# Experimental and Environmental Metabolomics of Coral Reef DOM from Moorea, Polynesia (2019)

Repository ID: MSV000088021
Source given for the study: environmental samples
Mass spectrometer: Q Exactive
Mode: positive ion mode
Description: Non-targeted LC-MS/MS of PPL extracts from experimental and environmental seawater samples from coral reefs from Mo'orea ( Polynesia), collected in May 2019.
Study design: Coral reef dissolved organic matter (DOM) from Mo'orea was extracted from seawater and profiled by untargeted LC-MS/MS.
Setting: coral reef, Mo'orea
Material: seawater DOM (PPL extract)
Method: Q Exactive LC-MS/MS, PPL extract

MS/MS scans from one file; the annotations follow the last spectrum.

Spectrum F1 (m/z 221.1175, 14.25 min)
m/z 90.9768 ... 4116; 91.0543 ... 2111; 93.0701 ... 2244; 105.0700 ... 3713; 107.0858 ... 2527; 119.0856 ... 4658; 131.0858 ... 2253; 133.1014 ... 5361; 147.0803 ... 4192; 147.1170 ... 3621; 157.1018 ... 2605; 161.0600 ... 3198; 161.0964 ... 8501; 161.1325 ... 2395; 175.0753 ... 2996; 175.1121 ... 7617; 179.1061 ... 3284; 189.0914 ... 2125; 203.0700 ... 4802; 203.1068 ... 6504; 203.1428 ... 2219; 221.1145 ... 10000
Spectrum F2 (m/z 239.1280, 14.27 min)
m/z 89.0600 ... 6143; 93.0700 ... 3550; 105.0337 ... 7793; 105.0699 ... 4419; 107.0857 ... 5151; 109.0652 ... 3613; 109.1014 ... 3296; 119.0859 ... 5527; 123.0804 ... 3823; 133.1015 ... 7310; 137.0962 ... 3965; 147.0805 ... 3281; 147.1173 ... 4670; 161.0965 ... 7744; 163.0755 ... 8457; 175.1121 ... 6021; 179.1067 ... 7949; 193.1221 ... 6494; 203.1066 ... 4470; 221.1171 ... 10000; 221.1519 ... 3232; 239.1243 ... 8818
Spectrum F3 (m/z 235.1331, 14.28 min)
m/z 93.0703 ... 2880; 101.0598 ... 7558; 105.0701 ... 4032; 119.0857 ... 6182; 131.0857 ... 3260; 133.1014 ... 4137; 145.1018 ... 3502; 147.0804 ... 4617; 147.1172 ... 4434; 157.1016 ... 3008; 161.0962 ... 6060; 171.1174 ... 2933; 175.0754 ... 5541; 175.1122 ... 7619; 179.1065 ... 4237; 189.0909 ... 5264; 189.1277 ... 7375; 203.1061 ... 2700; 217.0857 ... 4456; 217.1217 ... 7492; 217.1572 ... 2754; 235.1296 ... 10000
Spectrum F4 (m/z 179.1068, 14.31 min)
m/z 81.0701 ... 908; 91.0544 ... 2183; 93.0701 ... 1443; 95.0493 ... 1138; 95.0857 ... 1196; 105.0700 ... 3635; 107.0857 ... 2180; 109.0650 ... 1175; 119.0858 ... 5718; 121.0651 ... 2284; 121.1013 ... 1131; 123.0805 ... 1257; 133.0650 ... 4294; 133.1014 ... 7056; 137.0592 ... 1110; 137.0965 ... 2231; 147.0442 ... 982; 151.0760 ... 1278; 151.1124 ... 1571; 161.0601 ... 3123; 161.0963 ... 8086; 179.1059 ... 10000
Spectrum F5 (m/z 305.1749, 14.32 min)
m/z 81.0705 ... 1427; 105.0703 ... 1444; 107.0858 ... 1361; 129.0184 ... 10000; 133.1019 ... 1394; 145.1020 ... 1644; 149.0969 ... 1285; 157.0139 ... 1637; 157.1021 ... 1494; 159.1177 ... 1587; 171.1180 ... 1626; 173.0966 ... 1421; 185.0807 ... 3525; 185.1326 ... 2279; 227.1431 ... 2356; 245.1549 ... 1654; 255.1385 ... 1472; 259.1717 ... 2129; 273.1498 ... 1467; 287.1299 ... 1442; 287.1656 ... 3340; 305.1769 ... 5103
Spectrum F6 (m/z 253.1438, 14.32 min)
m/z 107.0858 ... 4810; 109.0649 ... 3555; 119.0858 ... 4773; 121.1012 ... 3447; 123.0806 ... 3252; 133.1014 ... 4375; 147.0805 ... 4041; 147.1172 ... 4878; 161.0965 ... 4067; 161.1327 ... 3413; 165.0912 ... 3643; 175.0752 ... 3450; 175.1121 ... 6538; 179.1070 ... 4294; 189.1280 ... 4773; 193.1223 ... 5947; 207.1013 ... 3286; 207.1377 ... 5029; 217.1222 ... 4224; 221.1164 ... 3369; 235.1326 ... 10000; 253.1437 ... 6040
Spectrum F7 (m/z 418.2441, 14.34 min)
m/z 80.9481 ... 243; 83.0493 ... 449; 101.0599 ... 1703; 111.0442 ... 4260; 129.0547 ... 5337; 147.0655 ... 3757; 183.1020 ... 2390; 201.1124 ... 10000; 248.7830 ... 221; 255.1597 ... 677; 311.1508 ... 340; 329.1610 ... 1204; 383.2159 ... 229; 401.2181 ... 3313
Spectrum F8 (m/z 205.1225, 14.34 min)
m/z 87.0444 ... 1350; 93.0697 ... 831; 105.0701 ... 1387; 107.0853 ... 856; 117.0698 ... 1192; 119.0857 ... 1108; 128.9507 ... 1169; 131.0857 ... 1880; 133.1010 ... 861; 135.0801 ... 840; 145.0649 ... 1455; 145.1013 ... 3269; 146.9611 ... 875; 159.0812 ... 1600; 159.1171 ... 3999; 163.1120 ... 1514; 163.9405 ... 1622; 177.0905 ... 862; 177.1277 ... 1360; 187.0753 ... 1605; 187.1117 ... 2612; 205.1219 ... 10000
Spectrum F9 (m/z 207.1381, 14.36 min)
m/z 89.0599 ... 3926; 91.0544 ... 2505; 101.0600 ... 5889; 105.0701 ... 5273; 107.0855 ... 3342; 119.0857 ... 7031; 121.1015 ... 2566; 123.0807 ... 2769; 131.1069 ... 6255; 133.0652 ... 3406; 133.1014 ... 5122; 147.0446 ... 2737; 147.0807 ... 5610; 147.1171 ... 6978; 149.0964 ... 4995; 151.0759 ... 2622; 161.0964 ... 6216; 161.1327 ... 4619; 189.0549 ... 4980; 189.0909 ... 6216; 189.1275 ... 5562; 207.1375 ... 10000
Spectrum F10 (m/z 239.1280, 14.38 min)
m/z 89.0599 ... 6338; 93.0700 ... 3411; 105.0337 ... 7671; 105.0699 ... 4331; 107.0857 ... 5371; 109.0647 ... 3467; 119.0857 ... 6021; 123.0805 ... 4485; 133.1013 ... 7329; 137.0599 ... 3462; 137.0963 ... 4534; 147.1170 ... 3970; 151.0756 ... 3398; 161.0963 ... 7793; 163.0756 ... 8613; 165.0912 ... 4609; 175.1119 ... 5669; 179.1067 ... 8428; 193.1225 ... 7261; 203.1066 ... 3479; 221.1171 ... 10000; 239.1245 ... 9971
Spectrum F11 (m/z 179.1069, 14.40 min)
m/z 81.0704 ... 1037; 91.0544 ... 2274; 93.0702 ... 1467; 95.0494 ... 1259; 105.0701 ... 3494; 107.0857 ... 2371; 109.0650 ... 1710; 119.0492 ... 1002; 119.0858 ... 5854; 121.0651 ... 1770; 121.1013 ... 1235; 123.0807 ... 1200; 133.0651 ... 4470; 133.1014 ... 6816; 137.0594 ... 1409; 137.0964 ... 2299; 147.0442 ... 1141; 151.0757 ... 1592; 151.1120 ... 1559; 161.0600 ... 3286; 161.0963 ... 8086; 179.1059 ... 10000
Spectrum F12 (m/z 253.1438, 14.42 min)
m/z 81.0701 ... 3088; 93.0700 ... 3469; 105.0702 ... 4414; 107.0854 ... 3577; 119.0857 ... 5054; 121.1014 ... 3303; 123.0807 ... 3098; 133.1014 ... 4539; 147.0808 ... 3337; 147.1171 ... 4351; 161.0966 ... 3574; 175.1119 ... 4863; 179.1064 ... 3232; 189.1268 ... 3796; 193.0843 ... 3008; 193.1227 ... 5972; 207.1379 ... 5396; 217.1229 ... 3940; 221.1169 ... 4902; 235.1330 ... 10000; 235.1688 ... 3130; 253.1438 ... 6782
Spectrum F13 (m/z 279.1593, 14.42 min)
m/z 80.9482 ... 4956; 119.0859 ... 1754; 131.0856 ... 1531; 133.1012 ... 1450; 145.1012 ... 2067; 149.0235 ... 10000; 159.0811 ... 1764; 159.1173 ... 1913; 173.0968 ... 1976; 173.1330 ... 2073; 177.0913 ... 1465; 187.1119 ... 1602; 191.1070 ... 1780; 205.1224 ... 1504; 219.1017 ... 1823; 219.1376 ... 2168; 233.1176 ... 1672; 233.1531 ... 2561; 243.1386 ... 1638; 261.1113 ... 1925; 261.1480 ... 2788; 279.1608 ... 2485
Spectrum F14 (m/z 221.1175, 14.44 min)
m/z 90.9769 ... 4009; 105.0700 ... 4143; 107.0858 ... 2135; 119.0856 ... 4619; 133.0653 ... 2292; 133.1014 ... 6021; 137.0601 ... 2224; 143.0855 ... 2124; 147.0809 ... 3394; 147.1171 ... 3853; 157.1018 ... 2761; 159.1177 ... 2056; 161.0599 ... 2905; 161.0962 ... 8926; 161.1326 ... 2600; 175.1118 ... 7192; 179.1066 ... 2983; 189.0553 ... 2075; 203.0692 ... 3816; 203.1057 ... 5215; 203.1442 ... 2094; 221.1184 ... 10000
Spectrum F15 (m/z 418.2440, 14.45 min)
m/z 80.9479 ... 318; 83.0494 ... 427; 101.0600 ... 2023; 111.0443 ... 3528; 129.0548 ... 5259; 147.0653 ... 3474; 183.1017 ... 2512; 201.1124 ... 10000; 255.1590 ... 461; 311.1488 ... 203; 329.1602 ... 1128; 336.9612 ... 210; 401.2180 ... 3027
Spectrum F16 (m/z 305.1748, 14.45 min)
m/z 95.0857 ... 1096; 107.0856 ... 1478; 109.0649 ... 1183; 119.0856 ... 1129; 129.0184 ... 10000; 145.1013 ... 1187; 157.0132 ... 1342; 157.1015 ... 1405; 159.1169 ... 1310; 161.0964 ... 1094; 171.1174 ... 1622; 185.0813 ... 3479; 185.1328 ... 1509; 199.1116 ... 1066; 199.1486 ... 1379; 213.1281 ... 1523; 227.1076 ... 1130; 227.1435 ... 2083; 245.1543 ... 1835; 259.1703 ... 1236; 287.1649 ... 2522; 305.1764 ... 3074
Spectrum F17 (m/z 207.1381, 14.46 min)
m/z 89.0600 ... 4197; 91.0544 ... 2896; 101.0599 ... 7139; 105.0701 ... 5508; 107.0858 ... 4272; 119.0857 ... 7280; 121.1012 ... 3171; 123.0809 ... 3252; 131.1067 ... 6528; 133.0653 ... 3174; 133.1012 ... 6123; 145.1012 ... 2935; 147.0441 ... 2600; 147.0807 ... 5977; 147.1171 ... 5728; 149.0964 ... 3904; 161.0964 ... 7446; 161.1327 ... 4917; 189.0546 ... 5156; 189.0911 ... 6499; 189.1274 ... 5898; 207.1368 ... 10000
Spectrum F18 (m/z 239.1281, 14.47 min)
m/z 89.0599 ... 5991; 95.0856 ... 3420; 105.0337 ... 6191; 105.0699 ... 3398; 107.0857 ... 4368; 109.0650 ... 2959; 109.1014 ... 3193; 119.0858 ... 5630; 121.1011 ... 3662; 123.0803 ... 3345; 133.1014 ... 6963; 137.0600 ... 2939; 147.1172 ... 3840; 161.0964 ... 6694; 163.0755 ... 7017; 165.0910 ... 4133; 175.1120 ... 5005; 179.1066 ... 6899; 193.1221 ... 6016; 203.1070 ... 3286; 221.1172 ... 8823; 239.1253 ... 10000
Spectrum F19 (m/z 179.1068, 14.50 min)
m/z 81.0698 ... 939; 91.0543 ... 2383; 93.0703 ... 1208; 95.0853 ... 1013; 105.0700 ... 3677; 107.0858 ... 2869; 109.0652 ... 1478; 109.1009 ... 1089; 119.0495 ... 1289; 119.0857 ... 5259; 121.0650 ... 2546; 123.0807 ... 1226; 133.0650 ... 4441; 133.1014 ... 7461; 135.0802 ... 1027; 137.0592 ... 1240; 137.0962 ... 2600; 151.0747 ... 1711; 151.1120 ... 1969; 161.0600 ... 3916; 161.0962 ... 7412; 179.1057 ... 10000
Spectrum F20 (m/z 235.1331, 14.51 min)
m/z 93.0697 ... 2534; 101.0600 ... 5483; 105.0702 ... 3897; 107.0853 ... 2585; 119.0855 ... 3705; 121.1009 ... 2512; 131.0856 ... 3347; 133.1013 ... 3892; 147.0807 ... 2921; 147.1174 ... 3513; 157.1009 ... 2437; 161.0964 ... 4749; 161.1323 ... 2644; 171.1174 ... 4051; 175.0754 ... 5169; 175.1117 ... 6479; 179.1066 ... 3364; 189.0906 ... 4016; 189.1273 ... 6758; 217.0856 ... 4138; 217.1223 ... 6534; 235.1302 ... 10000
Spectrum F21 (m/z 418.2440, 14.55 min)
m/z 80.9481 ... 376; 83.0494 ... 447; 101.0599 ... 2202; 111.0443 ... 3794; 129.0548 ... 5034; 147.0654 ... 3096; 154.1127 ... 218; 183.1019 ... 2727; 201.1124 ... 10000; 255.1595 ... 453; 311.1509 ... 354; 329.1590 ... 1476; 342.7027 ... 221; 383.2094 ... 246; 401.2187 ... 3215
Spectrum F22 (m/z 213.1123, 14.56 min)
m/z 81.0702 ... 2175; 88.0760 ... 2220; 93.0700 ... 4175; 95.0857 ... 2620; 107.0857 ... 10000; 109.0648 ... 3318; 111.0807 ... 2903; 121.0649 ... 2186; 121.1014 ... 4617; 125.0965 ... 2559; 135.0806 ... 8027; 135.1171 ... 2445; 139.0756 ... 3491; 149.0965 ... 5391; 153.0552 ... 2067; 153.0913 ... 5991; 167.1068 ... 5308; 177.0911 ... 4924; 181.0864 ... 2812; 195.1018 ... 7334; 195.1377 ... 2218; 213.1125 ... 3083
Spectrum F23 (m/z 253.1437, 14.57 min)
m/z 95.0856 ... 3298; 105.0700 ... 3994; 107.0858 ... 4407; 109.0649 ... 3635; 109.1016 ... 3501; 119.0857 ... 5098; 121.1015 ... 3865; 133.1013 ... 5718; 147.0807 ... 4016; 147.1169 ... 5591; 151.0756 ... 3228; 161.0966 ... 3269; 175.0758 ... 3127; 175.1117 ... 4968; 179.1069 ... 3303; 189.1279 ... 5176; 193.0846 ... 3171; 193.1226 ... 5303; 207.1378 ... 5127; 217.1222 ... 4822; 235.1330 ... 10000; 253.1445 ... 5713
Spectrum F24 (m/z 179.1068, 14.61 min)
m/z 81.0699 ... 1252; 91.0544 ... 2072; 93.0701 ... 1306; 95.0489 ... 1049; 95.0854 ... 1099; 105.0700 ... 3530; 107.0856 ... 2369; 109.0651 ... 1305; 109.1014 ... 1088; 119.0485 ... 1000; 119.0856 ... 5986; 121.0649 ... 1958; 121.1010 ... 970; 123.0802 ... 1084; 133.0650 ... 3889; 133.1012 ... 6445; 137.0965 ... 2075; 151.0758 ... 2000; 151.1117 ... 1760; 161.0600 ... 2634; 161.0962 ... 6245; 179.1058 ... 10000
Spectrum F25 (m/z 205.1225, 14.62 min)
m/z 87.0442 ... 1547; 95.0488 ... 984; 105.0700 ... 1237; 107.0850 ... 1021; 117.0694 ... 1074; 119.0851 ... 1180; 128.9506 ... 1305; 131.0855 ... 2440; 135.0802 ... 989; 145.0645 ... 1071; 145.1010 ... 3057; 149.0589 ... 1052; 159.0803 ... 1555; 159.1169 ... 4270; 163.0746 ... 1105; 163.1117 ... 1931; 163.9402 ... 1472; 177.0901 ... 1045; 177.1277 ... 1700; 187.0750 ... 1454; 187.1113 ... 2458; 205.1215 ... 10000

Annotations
F1 (221.1175): No confident match or formula.
F2 (239.1280): No confident match or formula.
F3 (235.1331): Composition C14H19O3+; not identified further.
F4 (179.1068): Composition C11H15O2+; not identified further.
F5 (305.1749): Assigned ions: 287.1656 C18H23O3+, 227.1431 C16H19O+, 185.0807 C9H13O4+, 129.0184 C5H5O4+. Composition C18H25O4+; not identified further.
F6 (253.1438): Composition C14H21O4+; not identified further.
F7 (418.2441): Tentative: (AA-BD)2 cylic (C20H32O8, [M+NH4]+), O=C1CCCCC(=O)OCCCCOC(=O)CCCCC(=O)OCCCCO1, or a close isomer.
F8 (205.1225): Fragments: 159.1171 C12H15+, 145.1013 C11H13+. Composition C13H17O2+; not identified further.
F9 (207.1381): Peaks explained: 161.0964 C11H13O+, 147.1171 C11H15+, 147.0807 C10H11O+, 131.1069 C7H15O2+, 119.0857 C9H11+, 101.0600 C5H9O2+. Composition C13H19O2+; not identified further.
F10 (239.1280): Assigned ions: 221.1171 C13H17O3+, 179.1067 C11H15O2+, 163.0756 C10H11O2+, 161.0963 C11H13O+. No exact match. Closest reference: artemisinin, CC1CCC2C(C)C(=O)OC3OC4(C)CCC1C32OO4 ([M+H-H2O]+ 265.1434), shifted by -26.0157 (-C2H2). Ion formula C13H19O4+. The scaffold is a hypothesis.
F11 (179.1069): Composition C11H15O2+; not identified further.
F12 (253.1438): Likely formula C14H20O4 ([M+H]+, ion C14H21O4+).
Structure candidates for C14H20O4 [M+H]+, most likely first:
  10% CC1CCC2CC(=O)OC3OC4(C)CCC1C23O4
  90% none of these
F13 (279.1593): Likely formula C16H22O4 ([M+H]+, ion C16H23O4+).
Structure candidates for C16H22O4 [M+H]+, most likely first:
  16% Dibutyl phthalate, CCCCOC(=O)c1ccccc1C(=O)OCCCC
  6% Octyl hydrogen phthalate, CCCCCCCCOC(=O)c1ccccc1C(=O)O
  4% MEHP, CCCCC(CC)COC(=O)c1ccccc1C(=O)O
  74% none of these
F14 (221.1175): Composition C13H17O3+; not identified further.
F15 (418.2440): Formula C20H32O8, ion [M+NH4]+. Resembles (AA-BD)2 cylic (O=C1CCCCC(=O)OCCCCOC(=O)CCCCC(=O)OCCCCO1) but not peak for peak; possibly an isomer.
F16 (305.1748): Fragments: 287.1649 C18H23O3+, 227.1435 C16H19O+, 185.0813 C9H13O4+, 129.0184 C5H5O4+. Composition C18H25O4+; not identified further.
F17 (207.1381): Composition C13H19O2+; not identified further.
F18 (239.1281): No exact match. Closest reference: artemisinin, CC1CCC2C(C)C(=O)OC3OC4(C)CCC1C32OO4 ([M+H-H2O]+ 265.1434), shifted by -26.0157 (-C2H2). Ion formula C13H19O4+. The formula is firmer than the structure.
F19 (179.1068): Composition C11H15O2+; not identified further.
F20 (235.1331): Composition C14H19O3+; not identified further.
F21 (418.2440): Formula C20H32O8, ion [M+NH4]+. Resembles (AA-BD)2 cylic (O=C1CCCCC(=O)OCCCCOC(=O)CCCCC(=O)OCCCCO1) but not peak for peak; possibly an isomer.
F22 (213.1123): Main product ions: 195.1018 C11H15O3+, 167.1068 C10H15O2+, 153.0913 C9H13O2+, 149.0965 C10H13O+, 135.0806 C9H11O+, 107.0857 C8H11+. Composition C11H17O4+; not identified further.
F23 (253.1437): Composition C14H21O4+; not identified further.
F24 (179.1068): Composition C11H15O2+; not identified further. Co-elutes with F23, which gives this ion as a fragment: possibly formed in the source.
F25 (205.1225): Composition C13H17O2+; not identified further.
